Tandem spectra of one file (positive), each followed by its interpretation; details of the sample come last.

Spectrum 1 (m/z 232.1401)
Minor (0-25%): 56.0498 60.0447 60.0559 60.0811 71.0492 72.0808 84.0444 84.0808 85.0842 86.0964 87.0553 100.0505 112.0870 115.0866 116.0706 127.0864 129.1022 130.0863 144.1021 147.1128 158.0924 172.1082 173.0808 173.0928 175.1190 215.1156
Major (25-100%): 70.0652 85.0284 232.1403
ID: Likely formula C8H17N5O3 ([M+H]+, ion C8H18N5O3+). Likely class: Carboxylic acids and derivatives. Estimated probability 0.96. Observed at 26 s.
Structure candidates for C8H17N5O3 [M+H]+, most likely first: Gly-Arg, N=C(N)NCCCC(NC(=O)CN)C(=O)O 47%; Arginylglycine, N=C(N)NCCCC(N)C(=O)NCC(=O)O 4%; not listed 49%
Peak assignments: 60.0447 C2H6NO+ (C6H12N4O2 lost); 60.0811 C3H10N+ (C5H8N4O3 lost); 70.0652 C4H8N+ (C4H10N4O3 lost); 72.0808 C4H10N+ (C4H8N4O3 lost); 84.0444 C4H6NO+ (C4H12N4O2 lost); 84.0808 C5H10N+ (C3H8N4O3 lost); 85.0284 C4H5O2+ (C4H13N5O lost); 86.0964 C5H12N+ (C3H6N4O3 lost); 100.0505 C3H6N3O+ (C5H12N2O2 lost); 112.0870 C5H10N3+ (C3H8N2O3 lost); 115.0866 C5H11N2O+ (C3H7N3O2 lost); 116.0706 C5H10NO2+ (C3H8N4O lost); 129.1022 C6H13N2O+ (C2H5N3O2 lost); 158.0924 C6H12N3O2+ (C2H6N2O lost); 173.0928 C7H13N2O3+ (CH5N3 lost); 175.1190 C6H15N4O2+ (C2H3NO lost); 232.1403 C8H18N5O3+ (precursor)

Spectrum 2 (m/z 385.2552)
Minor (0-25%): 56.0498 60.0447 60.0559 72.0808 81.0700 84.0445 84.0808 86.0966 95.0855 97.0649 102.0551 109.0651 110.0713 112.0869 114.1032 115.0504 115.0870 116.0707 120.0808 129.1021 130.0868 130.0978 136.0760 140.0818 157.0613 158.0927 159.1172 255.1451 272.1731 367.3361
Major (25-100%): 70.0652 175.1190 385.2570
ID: Likely formula C17H32N6O4 ([M+H]+, ion C17H33N6O4+). Estimated probability 0.89. Observed at 49 s.
Peak assignments: 60.0447 C2H6NO+; 70.0652 C4H8N+; 72.0808 C4H10N+; 84.0445 C4H6NO+; 84.0808 C5H10N+; 86.0966 C5H12N+; 97.0649 C6H9O+; 109.0651 C7H9O+; 110.0713 C5H8N3+; 112.0869 C5H10N3+; 115.0870 C5H11N2O+; 116.0707 C5H10NO2+; 120.0808 C8H10N+; 129.1021 C6H13N2O+; 130.0978 C5H12N3O+; 136.0760 C8H10NO+; 140.0818 C6H10N3O+; 157.0613 C6H9N2O3+; 158.0927 C6H12N3O2+; 175.1190 C6H15N4O2+; 255.1451 C11H19N4O3+ (C6H14N2O lost); 385.2570 C17H33N6O4+ (precursor)

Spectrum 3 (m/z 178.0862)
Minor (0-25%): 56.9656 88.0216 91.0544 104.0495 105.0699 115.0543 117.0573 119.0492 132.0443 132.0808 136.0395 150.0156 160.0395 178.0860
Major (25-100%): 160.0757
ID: The ion is C10H12NO2+. Likely class: Indoles and derivatives. Estimated probability 1.00. Observed at 113 s.
Peak assignments: 104.0495 C7H6N+ (C3H6O2 lost); 115.0543 C9H7+ (CH5NO2 lost); 132.0808 C9H10N+ (CH2O2 lost); 160.0757 C10H10NO+ (H2O lost); 178.0860 C10H12NO2+ (precursor)

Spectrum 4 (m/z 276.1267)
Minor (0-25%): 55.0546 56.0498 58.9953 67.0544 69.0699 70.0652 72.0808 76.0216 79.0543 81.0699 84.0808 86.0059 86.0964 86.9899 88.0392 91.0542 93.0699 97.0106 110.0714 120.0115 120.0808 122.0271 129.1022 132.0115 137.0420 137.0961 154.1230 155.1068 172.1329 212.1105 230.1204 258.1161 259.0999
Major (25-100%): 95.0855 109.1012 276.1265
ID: The ion is C12H22NO4S+. Likely class: Carboxylic acids and derivatives. Estimated probability 0.94. Observed at 159 s.
Structure candidates for C12H21NO4S [M+H]+, most likely first: 2-(7-carboxyheptyl)-1,3-thiazolidine-4-carboxylic acid, O=C(O)CCCCCCCC1NC(C(=O)O)CS1 41%; not listed 59%
Peak assignments: 55.0546 C4H7+; 56.0498 C3H6N+; 58.9953 C2H3S+; 67.0544 C5H7+; 69.0699 C5H9+; 70.0652 C4H8N+; 72.0808 C4H10N+; 76.0216 C2H6NS+; 79.0543 C6H7+ (C6H15NO4S lost); 81.0699 C6H9+ (C6H13NO4S lost); 84.0808 C5H10N+ (C7H12O4S lost); 86.0059 C3H4NS+ (C9H18O4 lost); 86.0964 C5H12N+ (C7H10O4S lost); 86.9899 C3H3OS+ (C9H19NO3 lost); 88.0392 C3H6NO2+ (C9H16O2S lost); 91.0542 C7H7+ (C5H15NO4S lost); 93.0699 C7H9+ (C5H13NO4S lost); 95.0855 C7H11+ (C5H11NO4S lost); 97.0106 C5H5S+ (C7H17NO4 lost); 109.1012 C8H13+ (C4H9NO4S lost); 120.0115 C3H6NO2S+ (C9H16O2 lost); 120.0808 C8H10N+ (C4H12O4S lost); 122.0271 C3H8NO2S+ (C9H14O2 lost); 132.0115 C4H6NO2S+ (C8H16O2 lost); 137.0420 C8H9S+ (C4H13NO4 lost); 137.0961 C9H13O+ (C3H9NO3S lost); 154.1230 C9H16NO+ (C3H6O3S lost); 155.1068 C9H15O2+ (C3H7NO2S lost); 172.1329 C9H18NO2+ (C3H4O2S lost); 212.1105 C11H18NOS+ (CH2O2 + H2O lost); 230.1204 C11H20NO2S+ (CH2O2 lost); 258.1161 C12H20NO3S+ (H2O lost); 259.0999 C12H19O4S+ (NH3 lost); 276.1265 C12H22NO4S+ (precursor)

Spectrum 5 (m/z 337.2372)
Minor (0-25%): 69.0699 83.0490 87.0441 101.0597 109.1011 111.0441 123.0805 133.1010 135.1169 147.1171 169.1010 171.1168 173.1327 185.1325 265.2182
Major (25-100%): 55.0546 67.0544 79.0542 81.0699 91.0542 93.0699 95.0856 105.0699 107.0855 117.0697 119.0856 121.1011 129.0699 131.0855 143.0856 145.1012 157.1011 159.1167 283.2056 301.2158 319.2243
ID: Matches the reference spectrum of PGB1. Formula C20H32O4, ion [M+H]+, structure C(=CC(O)CCCCC)C1=C(CCCCCCC(=O)O)C(=O)CC1. A positional isomer or stereoisomer could give the same spectrum. Class: Lipids and lipid-like molecules / Fatty Acyls. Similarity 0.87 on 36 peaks. Observed at 168 s.
Peak assignments: 55.0546 C4H7+; 67.0544 C5H7+; 69.0699 C5H9+; 79.0542 C6H7+; 81.0699 C6H9+; 87.0441 C4H7O2+ from *CCCC(=O)O; 91.0542 C7H7+; 93.0699 C7H9+; 95.0856 C7H11+; 105.0699 C8H9+; 107.0855 C8H11+; 117.0697 C9H9+; 119.0856 C9H11+; 121.1011 C9H13+; 129.0699 C10H9+; 131.0855 C10H11+; 133.1010 C10H13+; 143.0856 C11H11+ (C9H22O4 lost); 145.1012 C11H13+ (C9H20O4 lost); 147.1171 C11H15+ (C9H18O4 lost); 157.1011 C12H13+ (C8H20O4 lost); 159.1167 C12H15+ (C8H18O4 lost); 169.1010 C13H13+ (C7H20O4 lost); 171.1168 C13H15+ (C7H18O4 lost); 185.1325 C14H17+ (C6H16O4 lost); 283.2056 C20H27O+ (3 H2O lost); 301.2158 C20H29O2+ (2 H2O lost)

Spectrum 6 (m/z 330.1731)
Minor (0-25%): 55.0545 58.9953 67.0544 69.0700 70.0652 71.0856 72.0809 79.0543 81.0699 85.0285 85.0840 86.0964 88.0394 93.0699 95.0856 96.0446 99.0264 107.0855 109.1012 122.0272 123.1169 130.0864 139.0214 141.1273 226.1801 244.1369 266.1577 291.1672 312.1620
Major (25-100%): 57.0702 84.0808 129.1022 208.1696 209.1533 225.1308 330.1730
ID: The ion is C16H28NO4S+. Estimated probability 0.92. Observed at 168 s.
Peak assignments: 55.0545 C4H7+; 57.0702 C4H9+; 58.9953 C2H3S+; 67.0544 C5H7+; 69.0700 C5H9+; 70.0652 C4H8N+; 71.0856 C5H11+; 72.0809 C4H10N+; 79.0543 C6H7+; 81.0699 C6H9+; 84.0808 C5H10N+; 85.0285 C4H5O2+; 86.0964 C5H12N+; 88.0394 C3H6NO2+; 93.0699 C7H9+; 95.0856 C7H11+; 96.0446 C5H6NO+; 99.0264 C5H7S+; 107.0855 C8H11+; 109.1012 C8H13+; 122.0272 C3H8NO2S+; 123.1169 C9H15+; 130.0864 C6H12NO2+; 139.0214 C7H7OS+ (C9H21NO3 lost); 141.1273 C9H17O+ (C7H11NO3S lost); 208.1696 C13H22NO+ (C3H6O3S lost); 209.1533 C13H21O2+ (C3H7NO2S lost); 225.1308 C13H21OS+ (C3H7NO3 lost); 226.1801 C13H24NO2+ (C3H4O2S lost); 244.1369 C12H22NO2S+ (C4H6O2 lost); 266.1577 C15H24NOS+ (CH2O2 + H2O lost); 312.1620 C16H26NO3S+ (H2O lost); 330.1730 C16H28NO4S+ (precursor)

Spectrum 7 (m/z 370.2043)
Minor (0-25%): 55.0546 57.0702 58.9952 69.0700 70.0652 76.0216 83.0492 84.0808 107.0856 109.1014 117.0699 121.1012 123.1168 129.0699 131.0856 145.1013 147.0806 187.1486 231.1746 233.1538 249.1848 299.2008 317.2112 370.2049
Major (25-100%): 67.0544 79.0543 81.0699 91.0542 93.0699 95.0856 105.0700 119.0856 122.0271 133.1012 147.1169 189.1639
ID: Likely formula C19H31NO4S ([M+H]+, ion C19H32NO4S+). Estimated probability 0.91. Observed at 171 s.
Structure candidates for C19H31NO4S [M+H]+, most likely first: CCCCCCCC=CC=CC=CC(CC(=O)O)SCC(N)C(=O)O (in silico) 14%; not listed 86%
Peak assignments: 55.0546 C4H7+; 57.0702 C4H9+; 58.9952 C2H3S+; 67.0544 C5H7+; 69.0700 C5H9+; 70.0652 C4H8N+; 76.0216 C2H6NS+; 79.0543 C6H7+; 81.0699 C6H9+; 83.0492 C5H7O+; 84.0808 C5H10N+; 91.0542 C7H7+; 93.0699 C7H9+; 95.0856 C7H11+; 105.0700 C8H9+; 107.0856 C8H11+; 109.1014 C8H13+; 117.0699 C9H9+; 119.0856 C9H11+; 121.1012 C9H13+; 122.0271 C3H8NO2S+; 123.1168 C9H15+; 129.0699 C10H9+; 131.0856 C10H11+; 133.1012 C10H13+; 145.1013 C11H13+; 147.0806 C10H11O+; 147.1169 C11H15+; 187.1486 C14H19+ (C5H13NO4S lost); 189.1639 C14H21+ (C5H11NO4S lost); 231.1746 C16H23O+ (C3H9NO3S lost); 233.1538 C15H21O2+ (C4H11NO2S lost); 249.1848 C16H25O2+ (C3H7NO2S lost); 370.2049 C19H32NO4S+ (precursor)

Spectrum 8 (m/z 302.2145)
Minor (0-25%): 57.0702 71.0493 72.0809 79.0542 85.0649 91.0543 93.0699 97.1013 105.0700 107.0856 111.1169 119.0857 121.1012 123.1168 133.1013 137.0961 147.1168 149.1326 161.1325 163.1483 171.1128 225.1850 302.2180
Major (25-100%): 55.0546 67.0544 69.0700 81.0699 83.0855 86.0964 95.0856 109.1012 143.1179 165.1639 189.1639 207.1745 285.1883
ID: Ion formula probably C16H32NO2S+. Estimated probability 0.81. Observed at 172 s.
Peak assignments: 55.0546 C4H7+; 57.0702 C4H9+; 67.0544 C5H7+; 69.0700 C5H9+; 71.0493 C4H7O+; 72.0809 C4H10N+; 79.0542 C6H7+; 81.0699 C6H9+; 83.0855 C6H11+; 85.0649 C5H9O+; 86.0964 C5H12N+; 91.0543 C7H7+; 93.0699 C7H9+; 95.0856 C7H11+; 97.1013 C7H13+; 105.0700 C8H9+ (C8H23NO2S lost); 107.0856 C8H11+ (C8H21NO2S lost); 109.1012 C8H13+ (C8H19NO2S lost); 111.1169 C8H15+ (C8H17NO2S lost); 119.0857 C9H11+ (C7H21NO2S lost); 121.1012 C9H13+ (C7H19NO2S lost); 123.1168 C9H15+ (C7H17NO2S lost); 133.1013 C10H13+ (C6H19NO2S lost); 137.0961 C9H13O+ (C7H19NOS lost); 147.1168 C11H15+ (C5H17NO2S lost); 149.1326 C11H17+ (C5H15NO2S lost); 161.1325 C12H17+ (C4H15NO2S lost); 163.1483 C12H19+ (C4H13NO2S lost); 165.1639 C12H21+ (C4H11NO2S lost); 189.1639 C14H21+ (C2H11NO2S lost); 207.1745 C14H23O+ (C2H9NOS lost); 225.1850 C14H25O2+ (C2H7NS lost); 285.1883 C16H29O2S+ (NH3 lost); 302.2180 C16H32NO2S+ (precursor)

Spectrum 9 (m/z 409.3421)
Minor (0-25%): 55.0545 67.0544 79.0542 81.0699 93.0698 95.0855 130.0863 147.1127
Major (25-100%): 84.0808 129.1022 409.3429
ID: Likely formula C24H44N2O3 ([M+H]+, ion C24H45N2O3+). Likely class: Carboxylic acids and derivatives. Estimated probability 0.98. Observed at 176 s.
Peak assignments: 67.0544 C5H7+; 81.0699 C6H9+; 84.0808 C5H10N+; 95.0855 C7H11+; 129.1022 C6H13N2O+; 130.0863 C6H12NO2+; 147.1127 C6H15N2O2+; 409.3429 C24H45N2O3+ (precursor)

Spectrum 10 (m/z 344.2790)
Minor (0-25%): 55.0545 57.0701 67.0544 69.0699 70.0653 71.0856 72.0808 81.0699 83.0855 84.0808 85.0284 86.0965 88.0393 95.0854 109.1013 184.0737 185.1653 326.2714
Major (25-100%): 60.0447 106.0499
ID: Putatively Ser-C16:0 (C19H37NO4, [M+H]+): CCCCCCCCCCCCCCCC(=O)NC(CO)C(=O)O Chain isomers are possible. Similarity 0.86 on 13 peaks. Observed at 191 s.
Peak assignments: 55.0545 C4H7+; 57.0701 C4H9+; 60.0447 C2H6NO+; 67.0544 C5H7+; 69.0699 C5H9+; 71.0856 C5H11+; 81.0699 C6H9+; 83.0855 C6H11+; 88.0393 C3H6NO2+; 95.0854 C7H11+; 106.0499 C3H8NO3+; 109.1013 C8H13+

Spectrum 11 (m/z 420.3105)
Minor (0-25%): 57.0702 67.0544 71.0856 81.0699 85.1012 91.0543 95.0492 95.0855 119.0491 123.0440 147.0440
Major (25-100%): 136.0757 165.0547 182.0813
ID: C25H41NO4, seen as [M+H]+. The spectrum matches Tyr-C16:0, CCCCCCCCCCCCCCCC(=O)NC(Cc1ccc(O)cc1)C(=O)O (MSI level 2). Chain, branch and double-bond positions are not determined. Belongs to Organic acids and derivatives / Carboxylic acids and derivatives. Observed at 193 s.
Peak assignments: 57.0702 C4H9+; 67.0544 C5H7+; 71.0856 C5H11+; 81.0699 C6H9+; 85.1012 C6H13+; 91.0543 C7H7+; 95.0492 C6H7O+; 95.0855 C7H11+; 119.0491 C8H7O+; 123.0440 C7H7O2+; 136.0757 C8H10NO+; 147.0440 C9H7O2+; 165.0547 C9H9O3+; 182.0813 C9H12NO3+

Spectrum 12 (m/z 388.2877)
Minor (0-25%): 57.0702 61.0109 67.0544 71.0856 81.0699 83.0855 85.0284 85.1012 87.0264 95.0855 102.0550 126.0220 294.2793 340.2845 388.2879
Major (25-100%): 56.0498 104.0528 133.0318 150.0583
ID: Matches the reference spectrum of Met-C16:0. Formula C21H41NO3S, ion [M+H]+, structure CCCCCCCCCCCCCCCC(=O)NC(CCSC)C(=O)O. Chain isomers are possible. Observed at 198 s.
Peak assignments: 56.0498 C3H6N+; 57.0702 C4H9+; 61.0109 C2H5S+; 67.0544 C5H7+; 71.0856 C5H11+; 81.0699 C6H9+; 83.0855 C6H11+; 85.0284 C4H5O2+; 85.1012 C6H13+; 87.0264 C4H7S+; 95.0855 C7H11+; 102.0550 C4H8NO2+; 104.0528 C4H10NS+; 133.0318 C5H9O2S+; 150.0583 C5H12NO2S+; 294.2793 C19H36NO+ (C2H6O2S lost); 340.2845 C20H38NO3+ (CH4S lost); 388.2879 C21H42NO3S+ (precursor)

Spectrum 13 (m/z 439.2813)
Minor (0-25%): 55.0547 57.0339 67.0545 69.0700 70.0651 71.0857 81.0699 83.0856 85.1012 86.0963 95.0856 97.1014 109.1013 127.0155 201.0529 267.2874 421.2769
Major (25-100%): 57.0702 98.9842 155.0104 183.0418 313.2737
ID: Likely formula C21H43O7P ([M+H]+, ion C21H44O7P+). Estimated probability 0.94. Observed at 208 s.
Structure candidates for C21H43O7P [M+H]+, most likely first: CCCCCCCCCCCCCCCC(=O)OCC(O)COP(=O)(O)OCC 44%; CCCCCCCCCCCCCCCC(=O)OCC(O)COP(=O)(OC)OC 16%; not listed 40%
Peak assignments: 57.0339 C3H5O+; 57.0702 C4H9+; 67.0545 C5H7+; 69.0700 C5H9+; 71.0857 C5H11+; 81.0699 C6H9+; 83.0856 C6H11+; 85.1012 C6H13+; 95.0856 C7H11+; 97.1014 C7H13+; 98.9842 H4O4P+; 109.1013 C8H13+; 127.0155 C2H8O4P+; 155.0104 C3H8O5P+; 183.0418 C5H12O5P+; 201.0529 C5H14O6P+; 313.2737 C19H37O3+ (C2H7O4P lost)

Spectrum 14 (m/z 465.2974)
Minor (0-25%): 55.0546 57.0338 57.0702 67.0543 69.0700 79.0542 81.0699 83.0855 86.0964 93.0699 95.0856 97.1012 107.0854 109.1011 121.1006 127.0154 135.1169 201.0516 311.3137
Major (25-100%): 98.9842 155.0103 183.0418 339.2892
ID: Likely formula C23H45O7P ([M+H]+, ion C23H46O7P+). Likely class: Glycerophospholipids. Estimated probability 0.76. Observed at 212 s.
Structure candidates for C23H45O7P [M+H]+, most likely first: CCCCCCCCC=CCCCCCCCC(=O)OCC(O)COP(=O)(O)OCC 47%; CCCCCCCCC=CCCCCCCCC(=O)OCC(O)COP(=O)(OC)OC 4%; not listed 49%
Peak assignments: 55.0546 C4H7+; 57.0338 C3H5O+; 57.0702 C4H9+; 67.0543 C5H7+; 69.0700 C5H9+; 79.0542 C6H7+; 81.0699 C6H9+; 83.0855 C6H11+; 93.0699 C7H9+; 95.0856 C7H11+; 97.1012 C7H13+; 98.9842 H4O4P+; 107.0854 C8H11+; 109.1011 C8H13+; 121.1006 C9H13+; 127.0154 C2H8O4P+; 135.1169 C10H15+; 155.0103 C3H8O5P+; 183.0418 C5H12O5P+; 201.0516 C5H14O6P+; 339.2892 C21H39O3+ (C2H7O4P lost)

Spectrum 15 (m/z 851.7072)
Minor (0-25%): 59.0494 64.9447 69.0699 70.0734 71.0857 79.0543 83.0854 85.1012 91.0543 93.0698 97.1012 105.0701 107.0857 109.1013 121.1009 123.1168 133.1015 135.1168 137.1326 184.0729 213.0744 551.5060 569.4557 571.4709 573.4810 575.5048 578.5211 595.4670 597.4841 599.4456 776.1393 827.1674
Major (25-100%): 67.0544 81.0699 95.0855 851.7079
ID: Likely formula C53H96O6 ([M+Na]+, ion C53H96NaO6+). Likely class: Glycerolipids. Estimated probability 0.95. Observed at 319 s.
Peak assignments: 59.0494 C3H7O+; 67.0544 C5H7+; 69.0699 C5H9+; 71.0857 C5H11+; 79.0543 C6H7+; 81.0699 C6H9+; 83.0854 C6H11+; 85.1012 C6H13+; 91.0543 C7H7+; 93.0698 C7H9+; 95.0855 C7H11+; 97.1012 C7H13+; 105.0701 C8H9+; 107.0857 C8H11+; 109.1013 C8H13+; 121.1009 C9H13+; 123.1168 C9H15+; 133.1015 C10H13+; 135.1168 C10H15+; 137.1326 C10H17+; 575.5048 C37H67O4+; 597.4841 C37H66NaO4+; 851.7079 C53H96NaO6+ (precursor)

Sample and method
Organism or sample type: Mus musculus
MS platform: Q Exactive
This injection: material: large intestine tissue; method: reverse phase C8, positive ESI, Q Exactive Plus, ddMS2; treatment: uninfected control; time: 12 days post infection; setting: 7.5 cm from anus; health: healthy
Dataset: Mice GIMap Large-Intestine Positive
